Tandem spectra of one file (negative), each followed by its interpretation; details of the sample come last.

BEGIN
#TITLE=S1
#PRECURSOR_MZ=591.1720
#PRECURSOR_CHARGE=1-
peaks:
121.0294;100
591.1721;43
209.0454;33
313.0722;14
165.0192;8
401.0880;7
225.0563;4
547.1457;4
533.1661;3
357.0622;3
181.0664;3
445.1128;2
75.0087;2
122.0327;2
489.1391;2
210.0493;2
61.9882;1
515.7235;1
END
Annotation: Ion C28H31O14-, likely [M-H]- of C28H32O14; structure open. (p = 0.91). It comes off at 11.7 min. Collision energy 30.
Fragment ions: m/z 591.1721 C28H31O14- (precursor) | m/z 547.1457 C26H27O13- loss of C2H4O | m/z 401.0880 C20H17O9- | m/z 313.0722 C17H13O6- | m/z 225.0563 C14H9O3- | m/z 209.0454 C10H9O5- | m/z 165.0192 C8H5O4- | m/z 121.0294 C7H5O2-

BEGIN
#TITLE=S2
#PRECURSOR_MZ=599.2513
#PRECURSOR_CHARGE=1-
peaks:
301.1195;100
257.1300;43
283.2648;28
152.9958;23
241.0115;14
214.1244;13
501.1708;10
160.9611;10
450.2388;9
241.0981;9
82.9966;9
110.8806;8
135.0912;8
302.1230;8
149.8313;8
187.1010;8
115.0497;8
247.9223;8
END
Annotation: Unknown. It comes off at 11.9 min. Collision energy 30.

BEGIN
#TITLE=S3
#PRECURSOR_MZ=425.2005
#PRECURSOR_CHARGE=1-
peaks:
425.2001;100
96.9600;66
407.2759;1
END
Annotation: Ion C22H33O6S-, likely [M-H]- of C22H34O6S; structure open. (p = 0.96). It comes off at 12.0 min. Collision energy 30.
Fragment ions: m/z 425.2001 C22H33O6S- (precursor) | m/z 96.9600 HO4S-

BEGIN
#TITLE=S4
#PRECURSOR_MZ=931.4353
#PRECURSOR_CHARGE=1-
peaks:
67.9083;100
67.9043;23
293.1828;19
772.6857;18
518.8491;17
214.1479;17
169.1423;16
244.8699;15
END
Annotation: No annotation. It comes off at 11.8 min. Collision energy 30.

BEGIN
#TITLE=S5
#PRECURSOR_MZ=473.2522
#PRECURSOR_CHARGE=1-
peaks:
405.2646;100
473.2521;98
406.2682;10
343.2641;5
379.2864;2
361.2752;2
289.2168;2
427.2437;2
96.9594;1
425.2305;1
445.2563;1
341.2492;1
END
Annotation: Composition C25H38NaO7-; not identified further. Another ion of the same compound would help confirm this. (p = 0.98). It comes off at 11.8 min. Collision energy 30.
Fragment ions: m/z 473.2521 C25H38NaO7- (precursor) | m/z 405.2646 C24H37O5- loss of CHNaO2 | m/z 343.2641 C23H35O2-

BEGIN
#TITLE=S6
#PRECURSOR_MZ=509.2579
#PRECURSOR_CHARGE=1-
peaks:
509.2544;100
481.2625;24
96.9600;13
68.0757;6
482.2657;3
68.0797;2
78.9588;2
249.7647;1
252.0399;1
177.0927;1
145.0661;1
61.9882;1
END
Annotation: No annotation. It comes off at 12.1 min. Collision energy 30.

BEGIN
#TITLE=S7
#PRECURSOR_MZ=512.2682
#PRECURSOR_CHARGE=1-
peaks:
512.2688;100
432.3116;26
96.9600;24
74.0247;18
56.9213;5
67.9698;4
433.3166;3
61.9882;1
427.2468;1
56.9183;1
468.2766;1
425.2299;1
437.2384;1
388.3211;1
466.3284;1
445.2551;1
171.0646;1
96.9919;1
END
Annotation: Sulfoglycolithocholic acid, CC(CCC(=O)NCC(=O)O)C1CCC2C3CCC4CC(OS(=O)(=O)O)CCC4(C)C3CCC12C; C26H43NO7S, [M-H]-. No standard was run. Class: Steroids and steroid derivatives. (p = 0.94). It comes off at 11.9 min. Collision energy 30.
Chance of each structure for C26H43NO7S [M-H]-: 0.94 Sulfoglycolithocholic acid, CC(CCC(=O)NCC(=O)O)C1CCC2C3CCC4CC(OS(=O)(=O)O)CCC4(C)C3CCC12C | 0.06 something else
Fragment ions: m/z 512.2688 C26H42NO7S- (precursor) | m/z 432.3116 C26H42NO4- loss of SO3 | m/z 96.9600 HO4S- hydrogen sulfate | m/z 74.0247 C2H4NO2- glycinate

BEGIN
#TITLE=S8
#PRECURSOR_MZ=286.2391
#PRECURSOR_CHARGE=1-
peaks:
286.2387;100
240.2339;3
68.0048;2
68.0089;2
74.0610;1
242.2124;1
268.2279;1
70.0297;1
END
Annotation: Composition C16H32NO3-; not identified further. Class: Carboxylic acids and derivatives. (p = 1.00). It comes off at 12.1 min. Collision energy 30.
Fragment ions: m/z 286.2387 C16H32NO3- (precursor) | m/z 268.2279 C16H30NO2- loss of H2O | m/z 242.2124 C14H28NO2- loss of C2H4O | m/z 240.2339 C15H30NO- loss of CH2O2 | m/z 74.0610 C3H8NO- | m/z 70.0297 C3H4NO-

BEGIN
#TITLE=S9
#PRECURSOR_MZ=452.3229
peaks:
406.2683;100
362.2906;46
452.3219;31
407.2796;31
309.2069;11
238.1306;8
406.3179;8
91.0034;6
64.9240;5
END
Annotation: Unknown. It comes off at 11.9 min. Collision energy 30.

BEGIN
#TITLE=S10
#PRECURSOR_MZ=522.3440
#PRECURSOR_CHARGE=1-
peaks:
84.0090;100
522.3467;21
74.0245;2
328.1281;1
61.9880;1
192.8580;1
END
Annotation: Level 4: C29H49NO7 | [M-H]-. It comes off at 12.1 min. Collision energy 30.
Fragment ions: m/z 522.3467 C29H48NO7- (precursor) | m/z 84.0090 C3H2NO2-

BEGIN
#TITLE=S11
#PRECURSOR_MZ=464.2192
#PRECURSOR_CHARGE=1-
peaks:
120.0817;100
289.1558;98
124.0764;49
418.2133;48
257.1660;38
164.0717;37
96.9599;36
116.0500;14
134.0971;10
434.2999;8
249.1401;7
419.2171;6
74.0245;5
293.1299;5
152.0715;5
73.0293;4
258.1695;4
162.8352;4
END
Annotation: Composition C26H30N3O5-; not identified further. (p = 0.94). It comes off at 11.9 min. Collision energy 30.
Fragment ions: m/z 418.2133 C25H28N3O3- loss of CH2O2 | m/z 293.1299 C18H17N2O2- | m/z 289.1558 C16H21N2O3- | m/z 257.1660 C16H21N2O- | m/z 249.1401 C17H17N2- | m/z 164.0717 C9H10NO2- | m/z 152.0715 C8H10NO2- | m/z 134.0971 C9H12N- | m/z 124.0764 C7H10NO- | m/z 120.0817 C8H10N- | m/z 116.0500 C8H6N- | m/z 74.0245 C2H4NO2- | m/z 73.0293 C3H5O2-

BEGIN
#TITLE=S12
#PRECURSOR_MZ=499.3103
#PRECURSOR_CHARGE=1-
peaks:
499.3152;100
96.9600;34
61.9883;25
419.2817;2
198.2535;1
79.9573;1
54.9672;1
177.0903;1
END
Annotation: No confident match or formula. It comes off at 12.1 min. Collision energy 30.

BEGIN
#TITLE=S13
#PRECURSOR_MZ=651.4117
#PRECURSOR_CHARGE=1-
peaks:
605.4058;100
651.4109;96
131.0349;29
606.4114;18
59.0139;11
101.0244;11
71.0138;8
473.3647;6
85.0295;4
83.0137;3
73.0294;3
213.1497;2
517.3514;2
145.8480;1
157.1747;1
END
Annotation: Composition C36H59O10-; not identified further. Class: Prenol lipids. (p = 1.00). It comes off at 12.1 min. Collision energy 30.
Fragment ions: m/z 651.4109 C36H59O10- (precursor) | m/z 605.4058 C35H57O8- loss of CH2O2 | m/z 473.3647 C30H49O4- | m/z 131.0349 C5H7O4- | m/z 101.0244 C4H5O3- | m/z 71.0138 C3H3O2- | m/z 59.0139 C2H3O2-

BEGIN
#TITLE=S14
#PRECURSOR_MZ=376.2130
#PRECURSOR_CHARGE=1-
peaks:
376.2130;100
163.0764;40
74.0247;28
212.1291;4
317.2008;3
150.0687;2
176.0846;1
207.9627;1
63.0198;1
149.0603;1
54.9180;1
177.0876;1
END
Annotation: Tentative composition C21H30NO5-. (p = 0.77). It comes off at 11.9 min. Collision energy 30.
Chance of each structure for C21H31NO5 [M-H]-: 0.14 CCc1c(OC)cc(C2CN(C)C(=O)C2C(C(=O)O)C(C)(C)C)cc1OC | 0.86 something else
Fragment ions: m/z 376.2130 C21H30NO5- (precursor) | m/z 212.1291 C11H18NO3- | m/z 163.0764 C10H11O2- | m/z 74.0247 C2H4NO2-

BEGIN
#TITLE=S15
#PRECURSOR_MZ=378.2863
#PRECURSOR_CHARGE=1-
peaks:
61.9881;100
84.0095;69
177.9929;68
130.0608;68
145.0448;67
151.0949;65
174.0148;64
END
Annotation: Not annotated. It comes off at 12.0 min. Collision energy 30.

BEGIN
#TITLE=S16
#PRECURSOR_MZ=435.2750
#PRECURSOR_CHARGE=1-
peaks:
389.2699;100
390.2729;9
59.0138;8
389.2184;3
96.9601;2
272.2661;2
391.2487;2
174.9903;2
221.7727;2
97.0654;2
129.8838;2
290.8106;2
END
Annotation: Composition C25H39O6-; not identified further. Class: Steroids and steroid derivatives. (p = 1.00). It comes off at 12.1 min. Collision energy 30.
Fragment ions: m/z 389.2699 C24H37O4- loss of CH2O2 | m/z 59.0138 C2H3O2-

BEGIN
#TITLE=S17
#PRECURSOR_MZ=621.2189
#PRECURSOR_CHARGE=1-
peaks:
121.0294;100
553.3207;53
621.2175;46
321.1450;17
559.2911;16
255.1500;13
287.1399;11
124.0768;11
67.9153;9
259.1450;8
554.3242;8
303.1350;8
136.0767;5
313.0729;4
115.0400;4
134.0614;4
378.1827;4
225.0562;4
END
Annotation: Not annotated. It comes off at 11.7 min. Collision energy 30.

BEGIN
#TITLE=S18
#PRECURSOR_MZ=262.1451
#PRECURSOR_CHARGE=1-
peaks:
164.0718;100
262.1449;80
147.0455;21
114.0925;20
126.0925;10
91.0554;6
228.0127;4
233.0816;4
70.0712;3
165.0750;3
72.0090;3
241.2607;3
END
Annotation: Composition C15H20NO3-; not identified further. Class: Carboxylic acids and derivatives. (p = 1.00). It comes off at 11.7 min. Collision energy 30.
Fragment ions: m/z 262.1449 C15H20NO3- (precursor) | m/z 164.0718 C9H10NO2- loss of C6H10O | m/z 147.0455 C9H7O2- | m/z 126.0925 C7H12NO- | m/z 114.0925 C6H12NO- | m/z 91.0554 C7H7-

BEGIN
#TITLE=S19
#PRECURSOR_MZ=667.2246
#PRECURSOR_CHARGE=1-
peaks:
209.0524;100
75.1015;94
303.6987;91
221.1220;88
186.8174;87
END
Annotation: Unknown. It comes off at 11.7 min. Collision energy 30.

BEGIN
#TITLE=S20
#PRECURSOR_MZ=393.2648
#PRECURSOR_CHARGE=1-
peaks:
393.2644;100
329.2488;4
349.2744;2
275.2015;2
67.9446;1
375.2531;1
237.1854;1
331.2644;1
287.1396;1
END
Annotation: Composition C23H37O5-; not identified further. (p = 1.00). It comes off at 11.7 min. Collision energy 30.
Fragment ions: m/z 393.2644 C23H37O5- (precursor) | m/z 375.2531 C23H35O4- loss of H2O | m/z 349.2744 C22H37O3- loss of CO2 | m/z 331.2644 C22H35O2- loss of CH2O3 | m/z 329.2488 C22H33O2- loss of CH2O2 + H2O | m/z 275.2015 C18H27O2- | m/z 237.1854 C15H25O2-

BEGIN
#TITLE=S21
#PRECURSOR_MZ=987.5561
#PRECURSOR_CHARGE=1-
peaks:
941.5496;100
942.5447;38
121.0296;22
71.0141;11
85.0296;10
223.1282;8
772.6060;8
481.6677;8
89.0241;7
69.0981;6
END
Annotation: Composition C50H83O19-; not identified further. Another ion of the same compound would help confirm this. (p = 0.91). It comes off at 11.8 min. Collision energy 30.
Fragment ions: m/z 941.5496 C49H81O17- loss of CH2O2 | m/z 121.0296 C7H5O2- | m/z 89.0241 C3H5O3- | m/z 85.0296 C4H5O2- | m/z 71.0141 C3H3O2-

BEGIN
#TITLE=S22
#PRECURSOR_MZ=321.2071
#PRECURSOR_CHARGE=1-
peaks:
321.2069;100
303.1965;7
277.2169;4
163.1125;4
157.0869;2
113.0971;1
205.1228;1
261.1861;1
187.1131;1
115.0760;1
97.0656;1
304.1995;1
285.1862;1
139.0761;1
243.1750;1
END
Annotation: Composition C19H29O4-; not identified further. (p = 1.00). It comes off at 12.0 min. Collision energy 30.
Fragment ions: m/z 321.2069 C19H29O4- (precursor) | m/z 303.1965 C19H27O3- loss of H2O | m/z 285.1862 C19H25O2- loss of 2 H2O | m/z 277.2169 C18H29O2- loss of CO2 | m/z 261.1861 C17H25O2- loss of C2H4O2 | m/z 243.1750 C17H23O- loss of C2H6O3 | m/z 205.1228 C13H17O2- | m/z 187.1131 C13H15O- | m/z 163.1125 C11H15O- | m/z 157.0869 C8H13O3- | m/z 139.0761 C8H11O2- | m/z 115.0760 C6H11O2- | m/z 113.0971 C7H13O- | m/z 97.0656 C6H9O-

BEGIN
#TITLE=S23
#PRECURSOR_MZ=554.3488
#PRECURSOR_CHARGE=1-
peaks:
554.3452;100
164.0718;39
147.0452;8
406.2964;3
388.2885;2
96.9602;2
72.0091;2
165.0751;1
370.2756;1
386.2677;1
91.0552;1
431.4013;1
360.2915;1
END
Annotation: Putatively Phe-CA (C33H49NO6, [M-H]-): CC(CCC(=O)NC(Cc1ccccc1)C(=O)O)C1CCC2C3C(O)CC4CC(O)CCC4(C)C3CC(O)C12C Alternative with the same formula: Phe-gMCA (CC(CCC(=O)NC(Cc1ccccc1)C(=O)O)C1CCC2C3C(O)C(O)C4CC(O)CCC4(C)C3CCC12C). It comes off at 11.8 min. Collision energy 30.
Fragment ions: m/z 554.3452 C33H48NO6- (precursor) | m/z 406.2964 C24H40NO4- | m/z 370.2756 C24H36NO2- | m/z 164.0718 C9H10NO2- | m/z 147.0452 C9H7O2-

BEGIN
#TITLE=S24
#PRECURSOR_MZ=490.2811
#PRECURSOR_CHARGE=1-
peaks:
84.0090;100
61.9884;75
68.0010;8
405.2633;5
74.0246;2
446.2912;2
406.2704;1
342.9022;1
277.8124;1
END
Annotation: Unassigned. It comes off at 11.8 min. Collision energy 30.

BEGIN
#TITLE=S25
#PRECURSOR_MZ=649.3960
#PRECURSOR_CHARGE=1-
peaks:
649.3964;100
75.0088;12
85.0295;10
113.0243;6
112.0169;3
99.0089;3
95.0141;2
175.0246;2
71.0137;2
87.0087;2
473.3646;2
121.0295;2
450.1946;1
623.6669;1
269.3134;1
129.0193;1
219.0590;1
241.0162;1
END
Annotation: Ion C36H57O10-, likely [M-H]- of C36H58O10; structure open. (p = 0.95). It comes off at 11.8 min. Collision energy 30.
Fragment ions: m/z 649.3964 C36H57O10- (precursor) | m/z 473.3646 C30H49O4- | m/z 175.0246 C6H7O6- | m/z 129.0193 C5H5O4- | m/z 121.0295 C7H5O2- | m/z 113.0243 C5H5O3- | m/z 112.0169 C5H4O3-• | m/z 99.0089 C4H3O3- | m/z 95.0141 C5H3O2- | m/z 87.0087 C3H3O3- | m/z 85.0295 C4H5O2- | m/z 75.0088 C2H3O3- | m/z 71.0137 C3H3O2-

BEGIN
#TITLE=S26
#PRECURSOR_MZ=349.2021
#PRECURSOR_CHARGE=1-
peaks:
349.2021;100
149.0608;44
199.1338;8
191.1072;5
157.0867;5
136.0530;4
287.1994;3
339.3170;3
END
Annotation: Ion C20H29O5-, likely [M-H]- of C20H30O5; structure open. Class: Benzopyrans. (p = 0.99). It comes off at 12.0 min. Collision energy 30.
Chance of each structure for C20H30O5 [M-H]-: 0.11 Cc1c(O)cc2c(c1C)OC(C)(C(O)CCC(C)CCC(=O)O)CC2 (in silico) | 0.89 something else
Fragment ions: m/z 349.2021 C20H29O5- (precursor) | m/z 199.1338 C11H19O3- | m/z 191.1072 C12H15O2- | m/z 157.0867 C8H13O3- | m/z 149.0608 C9H9O2-

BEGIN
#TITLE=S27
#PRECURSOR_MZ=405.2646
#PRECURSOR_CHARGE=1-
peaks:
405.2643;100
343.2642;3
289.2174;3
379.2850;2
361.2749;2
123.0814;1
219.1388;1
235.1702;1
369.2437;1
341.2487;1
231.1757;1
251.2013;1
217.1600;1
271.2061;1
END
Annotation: Composition C24H37O5-; not identified further. Class: Steroids and steroid derivatives. (p = 1.00). It comes off at 11.8 min. Collision energy 30.
Fragment ions: m/z 405.2643 C24H37O5- (precursor) | m/z 369.2437 C24H33O3- loss of 2 H2O | m/z 361.2749 C23H37O3- loss of CO2 | m/z 343.2642 C23H35O2- loss of CH2O3 | m/z 341.2487 C23H33O2- loss of CH2O2 + H2O | m/z 289.2174 C19H29O2- | m/z 271.2061 C19H27O- | m/z 251.2013 C16H27O2- | m/z 235.1702 C15H23O2- | m/z 231.1757 C16H23O- | m/z 219.1388 C14H19O2- | m/z 217.1600 C15H21O- | m/z 123.0814 C8H11O-

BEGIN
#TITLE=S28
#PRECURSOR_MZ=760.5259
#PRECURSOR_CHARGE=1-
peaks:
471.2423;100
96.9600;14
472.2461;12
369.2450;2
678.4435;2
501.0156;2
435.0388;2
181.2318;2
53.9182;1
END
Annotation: Not annotated. It comes off at 12.1 min. Collision energy 30.

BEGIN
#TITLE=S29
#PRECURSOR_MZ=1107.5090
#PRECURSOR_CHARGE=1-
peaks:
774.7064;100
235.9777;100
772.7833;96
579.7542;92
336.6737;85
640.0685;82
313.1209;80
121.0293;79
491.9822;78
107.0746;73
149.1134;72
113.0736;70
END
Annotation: No confident match or formula. It comes off at 11.9 min. Collision energy 30.

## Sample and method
MS platform: Thermo Scientific Q Exactive Plus
